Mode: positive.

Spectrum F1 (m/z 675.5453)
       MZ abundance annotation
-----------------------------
 184.0730       999 C5H15NO4P+
 537.4896       252
 537.5427       216
 538.4800       196
 536.5068       160
 166.0946       136
 313.3122       134
 282.2815       118
 299.1522       116
 113.0813       114
  85.9918       111
 120.1076       111
 340.3076       104
 123.1194       102
Annotation: sphingomyelin; SM 32:1;O2; C37H75N2O6P; [M+H]+. Only the total of carbons and double bonds is known. Elutes at 797 s.

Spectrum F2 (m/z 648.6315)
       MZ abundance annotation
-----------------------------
 264.2695       999 C18H34N+
 265.2720       292
 282.2809       200
 252.2670       191 C17H34N+
 253.2696        64
 646.6279        59
 612.6066        53 C42H78NO+ loss of 2 H2O
 630.6435        51
 283.2800        49
 645.5302        47
 648.6284        44 precursor
 252.2974        43
 630.6031        41
 247.2422        38
Annotation: Cer 18:1;O2/24:1, C42H81NO3, [M+H]+; ceramide by its class-specific fragments. Elutes at 748 s.

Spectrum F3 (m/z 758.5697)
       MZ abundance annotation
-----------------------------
 184.0730       999 C5H15NO4P+
 185.0745       139
 494.5756       104
 756.5644        65
 483.5373        62
 755.4373        60
 573.5430        57 C35H73O5+
 367.3167        56
 758.5746        55 precursor
 186.0970        54
 299.0697        52
 510.5688        49
 246.1420        48
 454.5288        48
Annotation: phosphatidylcholine; PC 34:2; C42H80NO8P; [M+H]+. Only the total of carbons and double bonds is known. Elutes at 781 s.

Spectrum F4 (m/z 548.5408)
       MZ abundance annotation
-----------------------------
 264.2694       999 C18H34N+
 282.3237       205
 493.5432       166
 265.2697       158
 282.2803       150 C18H36NO+
 546.5714       142
 296.3305       139 C20H42N+
 254.2895       136
 492.5499       110 C34H70N+ loss of C2O2
 268.2954       106
 283.2846       104
 252.2617       103
 293.2014       103
 499.2630        95
Annotation: [M+H-H2O]+ of Cer 18:1;O2/18:0, C36H71NO3 (rule-based lipid annotation). Elutes at 717 s.

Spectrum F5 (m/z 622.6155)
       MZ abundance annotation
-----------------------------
 264.2703       999
 282.2802       199 C18H36NO+
 254.2882       170
 282.3163       167 C19H40N+
 265.2719       149
 252.2706       148
 283.3108        89
 339.2925        89
 349.2832        79
 342.2419        78
 492.5659        75
 510.5565        68
 603.5284        68
 293.3104        66
Annotation: Fragments are those of a ceramide. Mass fits Cer 18:1;O2/22:0, C40H79NO3, as [M+H]+. Double-bond positions are not determined. Elutes at 760 s.

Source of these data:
Organism listed for the study: Pseudomonas aeruginosa group
Instrument: maXis
Material: sputum culture in artificial CF medium
Setting: pH 8
Health: cystic fibrosis
Title: WinCF pH Experiments
